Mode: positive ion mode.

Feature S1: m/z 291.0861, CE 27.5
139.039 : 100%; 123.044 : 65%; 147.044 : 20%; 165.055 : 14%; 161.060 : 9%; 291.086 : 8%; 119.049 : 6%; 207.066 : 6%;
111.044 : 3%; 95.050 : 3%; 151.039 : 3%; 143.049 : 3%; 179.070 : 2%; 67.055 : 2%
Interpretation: Neutral formula C15H14O6 ([M+H]+); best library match epicatechin, SMILES Oc1cc(O)c2c(c1)OC(c1ccc(O)c(O)c1)C(O)C2. The isomer 3`,4,4`,5,7-Pentahydroxyflavan (Oc1cc(O)c2c(c1)OC(c1ccc(O)c(O)c1)CC2O) fits about as well.
Peak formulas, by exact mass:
- 67.055 C5H7+
- 95.050 C6H7O+
- 111.044 C6H7O2+
- 119.049 C8H7O+
- 123.044 C7H7O2+
- 139.039 C7H7O3+
- 143.049 C10H7O+
- 147.044 C9H7O2+
- 151.039 C8H7O3+
- 161.060 C10H9O2+
- 165.055 C9H9O3+
- 179.070 C10H11O3+
- 207.066 C11H11O4+
- 291.086 precursor

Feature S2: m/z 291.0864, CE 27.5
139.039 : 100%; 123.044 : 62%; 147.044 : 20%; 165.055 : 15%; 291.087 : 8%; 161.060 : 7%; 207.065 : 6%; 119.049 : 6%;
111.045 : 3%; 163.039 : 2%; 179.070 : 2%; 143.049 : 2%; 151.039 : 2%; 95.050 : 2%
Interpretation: Putatively epicatechin (C15H14O6, [M+H]+): Oc1cc(O)c2c(c1)OC(c1ccc(O)c(O)c1)C(O)C2 The isomer 3`,4,4`,5,7-Pentahydroxyflavan (Oc1cc(O)c2c(c1)OC(c1ccc(O)c(O)c1)CC2O) fits about as well.
Peak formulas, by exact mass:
- 95.050 C6H7O+
- 111.045 C6H7O2+
- 119.049 C8H7O+
- 123.044 C7H7O2+
- 139.039 C7H7O3+
- 143.049 C10H7O+
- 147.044 C9H7O2+
- 151.039 C8H7O3+
- 161.060 C10H9O2+
- 163.039 C9H7O3+
- 165.055 C9H9O3+
- 179.070 C10H11O3+
- 207.065 C11H11O4+
- 291.087 precursor

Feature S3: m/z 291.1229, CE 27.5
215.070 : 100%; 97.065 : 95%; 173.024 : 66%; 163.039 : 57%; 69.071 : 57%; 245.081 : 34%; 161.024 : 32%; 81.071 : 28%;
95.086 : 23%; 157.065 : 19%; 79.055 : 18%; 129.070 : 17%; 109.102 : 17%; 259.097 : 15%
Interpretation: Composition C16H19O5+; not identified further.
Peak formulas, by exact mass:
- 69.071 C5H9+
- 79.055 C6H7+
- 81.071 C6H9+
- 95.086 C7H11+
- 97.065 C6H9O+
- 109.102 C8H13+
- 129.070 C10H9+
- 157.065 C11H9O+
- 161.024 C9H5O3+
- 163.039 C9H7O3+
- 215.070 C13H11O3+
- 245.081 C14H13O4+
- 259.097 C15H15O4+

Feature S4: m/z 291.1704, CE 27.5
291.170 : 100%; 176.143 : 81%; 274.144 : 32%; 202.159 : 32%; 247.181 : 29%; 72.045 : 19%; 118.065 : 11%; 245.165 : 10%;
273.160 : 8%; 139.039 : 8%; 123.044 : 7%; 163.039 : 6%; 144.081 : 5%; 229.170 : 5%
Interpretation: Composition C16H23N2O3+; not identified further.
Peak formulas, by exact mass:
- 72.045 C3H6NO+
- 118.065 C8H8N+
- 123.044 C7H7O2+
- 139.039 C7H7O3+
- 144.081 C10H10N+
- 163.039 C9H7O3+
- 176.143 C12H18N+
- 202.159 C14H20N+
- 229.170 C15H21N2+
- 245.165 C15H21N2O+
- 247.181 C15H23N2O+
- 273.160 C16H21N2O2+
- 274.144 C16H20NO3+
- 291.170 precursor

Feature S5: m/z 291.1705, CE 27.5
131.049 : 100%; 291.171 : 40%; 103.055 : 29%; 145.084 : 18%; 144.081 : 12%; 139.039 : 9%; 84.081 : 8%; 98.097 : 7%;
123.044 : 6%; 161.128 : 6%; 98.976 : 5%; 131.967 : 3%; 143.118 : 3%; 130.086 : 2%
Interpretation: Likely formula C16H22N2O3 ([M+H]+, ion C16H23N2O3+).
Peak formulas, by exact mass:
- 84.081 C5H10N+
- 98.097 C6H12N+
- 103.055 C8H7+
- 123.044 C7H7O2+
- 131.049 C9H7O+
- 139.039 C7H7O3+
- 144.081 C10H10N+
- 161.128 C7H17N2O2+
- 291.171 precursor

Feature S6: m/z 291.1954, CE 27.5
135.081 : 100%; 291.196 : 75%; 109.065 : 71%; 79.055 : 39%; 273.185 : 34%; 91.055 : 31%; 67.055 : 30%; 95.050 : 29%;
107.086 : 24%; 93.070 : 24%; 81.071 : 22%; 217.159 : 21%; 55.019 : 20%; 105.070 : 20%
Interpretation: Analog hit: FA 18:3;O2 | [M+H-H2O]+ | delta -2.0157 | -H2. Ion formula C18H27O3+. Treat the relationship as a lead only.
Peak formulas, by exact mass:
- 55.019 C3H3O+
- 67.055 C5H7+
- 79.055 C6H7+
- 81.071 C6H9+
- 91.055 C7H7+
- 93.070 C7H9+
- 95.050 C6H7O+
- 105.070 C8H9+
- 107.086 C8H11+
- 109.065 C7H9O+
- 135.081 C9H11O+
- 273.185 C18H25O2+
- 291.196 precursor

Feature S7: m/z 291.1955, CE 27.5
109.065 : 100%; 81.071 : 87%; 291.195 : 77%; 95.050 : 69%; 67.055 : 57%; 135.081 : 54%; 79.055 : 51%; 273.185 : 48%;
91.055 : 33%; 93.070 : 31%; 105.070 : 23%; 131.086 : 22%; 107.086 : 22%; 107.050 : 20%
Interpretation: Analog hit: FA 18:3;O2 | [M+H-H2O]+ | delta -2.0157 | -H2. Ion formula C18H27O3+. The link is tentative.
Peak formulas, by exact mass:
- 67.055 C5H7+
- 79.055 C6H7+
- 81.071 C6H9+
- 91.055 C7H7+
- 93.070 C7H9+
- 95.050 C6H7O+
- 105.070 C8H9+
- 107.050 C7H7O+
- 107.086 C8H11+
- 109.065 C7H9O+
- 131.086 C10H11+
- 135.081 C9H11O+
- 273.185 C18H25O2+
- 291.195 precursor

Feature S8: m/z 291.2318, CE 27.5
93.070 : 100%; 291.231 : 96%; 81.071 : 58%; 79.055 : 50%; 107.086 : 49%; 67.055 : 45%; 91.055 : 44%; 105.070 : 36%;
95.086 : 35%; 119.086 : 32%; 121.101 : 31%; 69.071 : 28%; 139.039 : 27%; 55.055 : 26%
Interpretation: Composition C19H31O2+; not identified further. Class: Fatty Acyls.
Peak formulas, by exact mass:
- 55.055 C4H7+
- 67.055 C5H7+
- 69.071 C5H9+
- 79.055 C6H7+
- 81.071 C6H9+
- 91.055 C7H7+
- 93.070 C7H9+
- 95.086 C7H11+
- 105.070 C8H9+
- 107.086 C8H11+
- 119.086 C9H11+
- 121.101 C9H13+
- 291.231 precursor

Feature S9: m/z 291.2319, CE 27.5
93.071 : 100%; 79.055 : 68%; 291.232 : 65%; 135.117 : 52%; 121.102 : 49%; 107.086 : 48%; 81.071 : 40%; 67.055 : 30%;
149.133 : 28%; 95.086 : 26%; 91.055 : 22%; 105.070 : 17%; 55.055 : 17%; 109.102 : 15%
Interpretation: Composition C19H31O2+; not identified further. Class: Fatty Acyls.
Peak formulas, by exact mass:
- 55.055 C4H7+
- 67.055 C5H7+
- 79.055 C6H7+
- 81.071 C6H9+
- 91.055 C7H7+
- 93.071 C7H9+
- 95.086 C7H11+
- 105.070 C8H9+
- 107.086 C8H11+
- 109.102 C8H13+
- 121.102 C9H13+
- 135.117 C10H15+
- 149.133 C11H17+
- 291.232 precursor

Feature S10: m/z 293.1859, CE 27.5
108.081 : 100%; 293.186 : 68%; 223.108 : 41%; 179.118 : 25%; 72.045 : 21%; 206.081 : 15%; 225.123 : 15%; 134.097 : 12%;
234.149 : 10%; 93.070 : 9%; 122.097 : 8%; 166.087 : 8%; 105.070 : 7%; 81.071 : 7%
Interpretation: Composition C16H25N2O3+; not identified further.
Peak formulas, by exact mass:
- 72.045 C3H6NO+
- 81.071 C6H9+
- 93.070 C7H9+
- 105.070 C8H9+
- 108.081 C7H10N+
- 122.097 C8H12N+
- 134.097 C9H12N+
- 166.087 C9H12NO2+
- 179.118 C10H15N2O+
- 206.081 C11H12NO3+
- 223.108 C11H15N2O3+
- 225.123 C11H17N2O3+
- 234.149 C14H20NO2+
- 293.186 precursor

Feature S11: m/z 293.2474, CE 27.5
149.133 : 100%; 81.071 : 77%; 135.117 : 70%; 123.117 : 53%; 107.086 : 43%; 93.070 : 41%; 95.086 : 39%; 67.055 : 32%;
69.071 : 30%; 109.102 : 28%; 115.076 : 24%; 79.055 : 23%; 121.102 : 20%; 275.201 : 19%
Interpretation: Composition C19H33O2+; not identified further.
Peak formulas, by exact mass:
- 67.055 C5H7+
- 69.071 C5H9+
- 79.055 C6H7+
- 81.071 C6H9+
- 93.070 C7H9+
- 95.086 C7H11+
- 107.086 C8H11+
- 109.102 C8H13+
- 115.076 C6H11O2+
- 121.102 C9H13+
- 123.117 C9H15+
- 135.117 C10H15+
- 149.133 C11H17+

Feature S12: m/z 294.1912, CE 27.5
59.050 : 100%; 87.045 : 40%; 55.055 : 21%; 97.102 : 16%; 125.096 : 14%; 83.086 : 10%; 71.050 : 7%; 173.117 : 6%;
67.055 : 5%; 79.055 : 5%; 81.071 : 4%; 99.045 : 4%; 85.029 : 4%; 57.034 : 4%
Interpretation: Likely formula C13H24O6 ([M+NH4]+, ion C13H28NO6+).
Peak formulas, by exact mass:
- 55.055 C4H7+
- 59.050 C3H7O+
- 67.055 C5H7+
- 71.050 C4H7O+
- 79.055 C6H7+
- 81.071 C6H9+
- 83.086 C6H11+
- 85.029 C4H5O2+
- 87.045 C4H7O2+
- 97.102 C7H13+
- 99.045 C5H7O2+
- 125.096 C8H13O+
- 173.117 C9H17O3+

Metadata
Species named by the depositors: Coffea arabica
Instrument: Q Exactive
Data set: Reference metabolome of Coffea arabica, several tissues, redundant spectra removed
